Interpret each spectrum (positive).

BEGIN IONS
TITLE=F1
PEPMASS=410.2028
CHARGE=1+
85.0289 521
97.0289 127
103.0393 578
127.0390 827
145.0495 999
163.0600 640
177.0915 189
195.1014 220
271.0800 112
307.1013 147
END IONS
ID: C17H32NO10+; most likely C17H28O10 as [M+NH4]+. No structure assigned. Likely class: Saccharolipids. Observed at 4.4 min.
Possible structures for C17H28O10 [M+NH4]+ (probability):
  C=C(C)CCOC1OC(COC(=O)CC(C)(O)CC(=O)O)C(O)C(O)C1O (in silico): 0.17
  not listed: 0.83
Peak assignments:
  85.0289: C4H5O2+
  97.0289: C5H5O2+
  103.0393: C4H7O3+
  127.0390: C6H7O3+
  145.0495: C6H9O4+
  163.0600: C6H11O5+
  177.0915: C11H13O2+
  195.1014: C11H15O3+
  307.1013: C12H19O9+

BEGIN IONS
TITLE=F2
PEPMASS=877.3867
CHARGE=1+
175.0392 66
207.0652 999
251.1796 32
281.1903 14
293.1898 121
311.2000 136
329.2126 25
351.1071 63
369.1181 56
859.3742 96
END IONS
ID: C44H61O18+; most likely C44H60O18 as [M+H]+. No structure assigned. Likely class: Steroids and steroid derivatives. Observed at 4.6 min.
Peak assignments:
  175.0392: C10H7O3+
  207.0652: C11H11O4+
  293.1898: C21H25O+
  311.2000: C21H27O2+
  351.1071: C17H19O8+
  369.1181: C17H21O9+
  859.3742: C44H59O17+ (loss of H2O)

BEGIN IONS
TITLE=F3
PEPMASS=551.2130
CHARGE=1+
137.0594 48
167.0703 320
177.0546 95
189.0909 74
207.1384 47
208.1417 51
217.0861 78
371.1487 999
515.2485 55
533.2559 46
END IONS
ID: Composition C27H35O12+; not identified further. Observed at 4.8 min.
Peak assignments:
  137.0594: C8H9O2+
  167.0703: C9H11O3+
  177.0546: C10H9O3+
  189.0909: C12H13O2+
  207.1384: C13H19O2+
  217.0861: C13H13O3+
  371.1487: C21H23O6+

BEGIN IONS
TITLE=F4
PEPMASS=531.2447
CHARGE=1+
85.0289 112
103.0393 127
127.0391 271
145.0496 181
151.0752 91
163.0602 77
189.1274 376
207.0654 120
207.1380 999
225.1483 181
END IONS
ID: Composition C25H39O12+; not identified further. Observed at 4.7 min.
Peak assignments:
  85.0289: C4H5O2+
  103.0393: C4H7O3+
  127.0391: C6H7O3+
  145.0496: C6H9O4+
  151.0752: C9H11O2+
  163.0602: C6H11O5+
  189.1274: C13H17O+
  207.0654: C11H11O4+
  207.1380: C13H19O2+
  225.1483: C13H21O3+

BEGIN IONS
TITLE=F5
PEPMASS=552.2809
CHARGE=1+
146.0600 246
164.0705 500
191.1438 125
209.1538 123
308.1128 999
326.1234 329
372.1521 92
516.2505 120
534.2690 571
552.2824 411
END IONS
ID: Ion formula probably C28H42NO10+. Observed at 4.8 min.
Peak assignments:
  146.0600: C9H8NO+
  164.0705: C9H10NO2+
  191.1438: C13H19O+
  209.1538: C13H21O2+
  308.1128: C15H18NO6+
  326.1234: C15H20NO7+
  534.2690: C28H40NO9+ (loss of H2O)
  552.2824: precursor

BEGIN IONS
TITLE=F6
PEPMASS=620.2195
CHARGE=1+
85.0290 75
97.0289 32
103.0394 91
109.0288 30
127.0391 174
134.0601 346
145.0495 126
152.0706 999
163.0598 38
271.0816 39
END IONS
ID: Composition C26H38NO16+; not identified further. Observed at 4.9 min.
Peak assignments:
  85.0290: C4H5O2+
  103.0394: C4H7O3+
  127.0391: C6H7O3+
  134.0601: C8H8NO+
  145.0495: C6H9O4+
  152.0706: C8H10NO2+

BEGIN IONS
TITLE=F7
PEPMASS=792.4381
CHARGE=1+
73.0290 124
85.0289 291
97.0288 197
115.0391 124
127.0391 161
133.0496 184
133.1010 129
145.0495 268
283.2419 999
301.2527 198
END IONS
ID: C38H66NO16+; most likely C38H62O16 as [M+NH4]+. No structure assigned. Likely class: Steroids and steroid derivatives. Observed at 4.5 min.
Peak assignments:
  73.0290: C3H5O2+
  85.0289: C4H5O2+
  97.0288: C5H5O2+
  115.0391: C5H7O3+
  127.0391: C6H7O3+
  133.0496: C5H9O4+
  133.1010: C10H13+
  145.0495: C6H9O4+
  283.2419: C21H31+
  301.2527: C21H33O+

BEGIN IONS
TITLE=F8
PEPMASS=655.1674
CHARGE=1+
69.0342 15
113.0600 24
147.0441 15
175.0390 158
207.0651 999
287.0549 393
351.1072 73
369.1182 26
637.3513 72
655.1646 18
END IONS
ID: C32H31O15+; most likely C32H30O15 as [M+H]+. No structure assigned. Likely class: Flavonoids. Observed at 4.6 min.
Possible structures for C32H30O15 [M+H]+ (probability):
  COc1cc(C=CC(=O)OCC2OC(Oc3cc(O)c4c(=O)cc(-c5ccc(O)c(O)c5)oc4c3)C(O)C(O)C2O)cc(OC)c1O (in silico): 0.14
  COc1cc(C=CC(=O)OC2C(CO)OC(Oc3cc4c(O)cc(=O)cc-4oc3-c3ccc(O)c(O)c3)C(O)C2O)cc(OC)c1O: 0.05
  COc1cc(C=CC(=O)OCC2OC(Oc3cc4c(=O)cc(O)cc-4oc3-c3ccc(O)c(O)c3)C(O)C(O)C2O)cc(OC)c1O (in silico): 0.05
  COc1cc(C=CC(=O)OCC2OC(Oc3cc4oc(-c5ccc(O)cc5)cc(=O)c4c(O)c3O)C(O)C(O)C2O)cc(OC)c1O (in silico): 0.03
  not listed: 0.73
Peak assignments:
  175.0390: C10H7O3+
  207.0651: C11H11O4+
  287.0549: C15H11O6+
  351.1072: C17H19O8+
  655.1646: precursor

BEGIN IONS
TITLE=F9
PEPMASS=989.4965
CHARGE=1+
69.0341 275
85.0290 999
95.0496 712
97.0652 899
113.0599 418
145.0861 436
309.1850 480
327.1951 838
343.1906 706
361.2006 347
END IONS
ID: Composition C48H77O21+; not identified further. Likely class: Steroids and steroid derivatives. Observed at 4.6 min.
Peak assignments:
  69.0341: C4H5O+
  85.0290: C4H5O2+
  95.0496: C6H7O+
  97.0652: C6H9O+
  113.0599: C6H9O2+
  145.0861: C7H13O3+
  309.1850: C21H25O2+
  327.1951: C21H27O3+
  343.1906: C21H27O4+
  361.2006: C21H29O5+

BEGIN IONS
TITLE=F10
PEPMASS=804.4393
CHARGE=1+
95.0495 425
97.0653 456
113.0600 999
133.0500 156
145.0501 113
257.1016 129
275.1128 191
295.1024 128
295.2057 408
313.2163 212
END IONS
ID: C39H66NO16+; most likely C39H62O16 as [M+NH4]+. No structure assigned. Likely class: Steroids and steroid derivatives. Observed at 4.8 min.
Peak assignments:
  95.0495: C6H7O+
  97.0653: C6H9O+
  113.0600: C6H9O2+
  133.0500: C5H9O4+
  145.0501: C6H9O4+
  257.1016: C12H17O6+
  275.1128: C12H19O7+
  295.1024: C11H19O9+
  295.2057: C21H27O+
  313.2163: C21H29O2+

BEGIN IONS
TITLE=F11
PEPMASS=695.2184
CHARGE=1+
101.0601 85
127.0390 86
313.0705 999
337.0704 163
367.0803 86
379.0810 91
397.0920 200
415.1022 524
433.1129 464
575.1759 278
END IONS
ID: C32H39O17+; most likely C32H38O17 as [M+H]+. No structure assigned. Likely class: Flavonoids. Observed at 4.4 min.
Peak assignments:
  101.0601: C5H9O2+
  127.0390: C6H7O3+
  313.0705: C17H13O6+
  337.0704: C19H13O6+
  367.0803: C20H15O7+
  379.0810: C21H15O7+
  397.0920: C21H17O8+
  415.1022: C21H19O9+
  433.1129: C21H21O10+
  575.1759: C28H31O13+

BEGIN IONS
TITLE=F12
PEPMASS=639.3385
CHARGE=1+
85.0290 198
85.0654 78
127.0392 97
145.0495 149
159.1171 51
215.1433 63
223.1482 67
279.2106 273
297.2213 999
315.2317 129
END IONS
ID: Composition C33H51O12+; not identified further. Likely class: Steroids and steroid derivatives. Observed at 5.0 min.
Peak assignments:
  85.0290: C4H5O2+
  85.0654: C5H9O+
  127.0392: C6H7O3+
  145.0495: C6H9O4+
  159.1171: C12H15+
  215.1433: C15H19O+
  223.1482: C17H19+
  279.2106: C21H27+
  297.2213: C21H29O+
  315.2317: C21H31O2+

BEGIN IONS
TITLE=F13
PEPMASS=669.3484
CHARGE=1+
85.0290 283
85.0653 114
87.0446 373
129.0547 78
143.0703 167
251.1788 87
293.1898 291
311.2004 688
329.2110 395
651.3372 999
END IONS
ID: C34H53O13+; most likely C34H52O13 as [M+H]+. No structure assigned. Likely class: Steroids and steroid derivatives. Observed at 4.5 min.
Peak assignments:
  85.0290: C4H5O2+
  85.0653: C5H9O+
  87.0446: C4H7O2+
  129.0547: C6H9O3+
  143.0703: C7H11O3+
  251.1788: C19H23+
  293.1898: C21H25O+
  311.2004: C21H27O2+
  329.2110: C21H29O3+
  651.3372: C34H51O12+ (loss of H2O)

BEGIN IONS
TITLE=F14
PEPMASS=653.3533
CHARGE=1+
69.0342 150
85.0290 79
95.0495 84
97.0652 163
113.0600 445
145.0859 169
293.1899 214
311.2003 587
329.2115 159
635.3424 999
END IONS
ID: C34H53O12+; most likely C34H52O12 as [M+H]+. No structure assigned. Likely class: Steroids and steroid derivatives. Observed at 4.6 min.
Peak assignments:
  69.0342: C4H5O+
  85.0290: C4H5O2+
  95.0495: C6H7O+
  97.0652: C6H9O+
  113.0600: C6H9O2+
  145.0859: C7H13O3+
  293.1899: C21H25O+
  311.2003: C21H27O2+
  329.2115: C21H29O3+
  635.3424: C34H51O11+ (loss of H2O)

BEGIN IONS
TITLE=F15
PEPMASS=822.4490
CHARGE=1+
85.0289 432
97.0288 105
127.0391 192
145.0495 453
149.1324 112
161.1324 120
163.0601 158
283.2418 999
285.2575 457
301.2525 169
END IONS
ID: C39H68NO17+; most likely C39H64O17 as [M+NH4]+. No structure assigned. Likely class: Steroids and steroid derivatives. Observed at 4.4 min.
Peak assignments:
  85.0289: C4H5O2+
  97.0288: C5H5O2+
  127.0391: C6H7O3+
  145.0495: C6H9O4+
  149.1324: C11H17+
  161.1324: C12H17+
  163.0601: C6H11O5+
  283.2418: C21H31+
  285.2575: C21H33+
  301.2525: C21H33O+

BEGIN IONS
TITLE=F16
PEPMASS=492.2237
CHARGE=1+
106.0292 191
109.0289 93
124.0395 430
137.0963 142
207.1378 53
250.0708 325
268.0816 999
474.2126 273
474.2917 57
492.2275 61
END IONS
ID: Composition C25H34NO9+; not identified further. Observed at 4.8 min.
Peak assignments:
  106.0292: C6H4NO+
  109.0289: C6H5O2+
  124.0395: C6H6NO2+
  137.0963: C9H13O+
  207.1378: C13H19O2+
  250.0708: C12H12NO5+
  268.0816: C12H14NO6+
  474.2126: C25H32NO8+ (loss of H2O)
  492.2275: precursor

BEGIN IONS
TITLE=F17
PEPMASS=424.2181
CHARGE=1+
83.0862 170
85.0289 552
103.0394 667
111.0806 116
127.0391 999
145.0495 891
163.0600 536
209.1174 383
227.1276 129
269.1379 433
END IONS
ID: C18H34NO10+; most likely C18H30O10 as [M+NH4]+. No structure assigned. Likely class: Saccharolipids. Observed at 4.9 min.
Possible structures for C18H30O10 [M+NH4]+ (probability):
  CCC=CCCOC1OC(COC(=O)CC(C)(O)CC(=O)O)C(O)C(O)C1O (in silico): 0.16
  not listed: 0.84
Peak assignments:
  83.0862: C6H11+
  85.0289: C4H5O2+
  103.0394: C4H7O3+
  111.0806: C7H11O+
  127.0391: C6H7O3+
  145.0495: C6H9O4+
  163.0600: C6H11O5+
  209.1174: C12H17O3+
  227.1276: C12H19O4+

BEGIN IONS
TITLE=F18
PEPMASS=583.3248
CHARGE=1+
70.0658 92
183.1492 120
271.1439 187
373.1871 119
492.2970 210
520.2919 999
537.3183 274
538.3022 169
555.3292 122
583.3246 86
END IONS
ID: C30H43N6O6+; most likely C30H42N6O6 as [M+H]+. No structure assigned. Likely class: Carboxylic acids and derivatives. Observed at 4.9 min.
Peak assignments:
  70.0658: C4H8N+
  183.1492: C10H19N2O+
  271.1439: C16H19N2O2+
  373.1871: C19H25N4O4+
  492.2970: C28H38N5O3+ (loss of C2H5NO3)
  520.2919: C29H38N5O4+ (loss of CH5NO2)
  537.3183: C29H41N6O4+ (loss of CH2O2)
  538.3022: C29H40N5O5+ (loss of CH3NO)
  555.3292: C29H43N6O5+ (loss of CO)
  583.3246: precursor

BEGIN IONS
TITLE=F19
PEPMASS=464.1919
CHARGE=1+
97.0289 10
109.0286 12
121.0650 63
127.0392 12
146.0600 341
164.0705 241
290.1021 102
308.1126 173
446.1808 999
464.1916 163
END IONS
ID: Level 4: C23H29NO9 | [M+H]+. Observed at 4.4 min.
Peak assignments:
  121.0650: C8H9O+
  146.0600: C9H8NO+
  164.0705: C9H10NO2+
  290.1021: C15H16NO5+
  308.1126: C15H18NO6+
  446.1808: C23H28NO8+ (loss of H2O)
  464.1916: precursor

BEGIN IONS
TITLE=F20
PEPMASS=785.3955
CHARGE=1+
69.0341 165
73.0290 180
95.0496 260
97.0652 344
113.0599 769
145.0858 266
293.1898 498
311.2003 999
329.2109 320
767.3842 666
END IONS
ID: C39H61O16+; most likely C39H60O16 as [M+H]+. No structure assigned. Likely class: Steroids and steroid derivatives. Observed at 4.3 min.
Peak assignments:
  69.0341: C4H5O+
  73.0290: C3H5O2+
  95.0496: C6H7O+
  97.0652: C6H9O+
  113.0599: C6H9O2+
  145.0858: C7H13O3+
  293.1898: C21H25O+
  311.2003: C21H27O2+
  329.2109: C21H29O3+
  767.3842: C39H59O15+ (loss of H2O)

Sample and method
Organism or sample type: Stapelia gigantea
Mass spectrometer: Orbitrap Fusion
Study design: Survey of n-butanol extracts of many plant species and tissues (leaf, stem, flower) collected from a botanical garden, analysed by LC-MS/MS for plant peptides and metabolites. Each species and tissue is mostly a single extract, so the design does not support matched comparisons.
Setting: botanical garden, adult live plants
Material: leaf
Title: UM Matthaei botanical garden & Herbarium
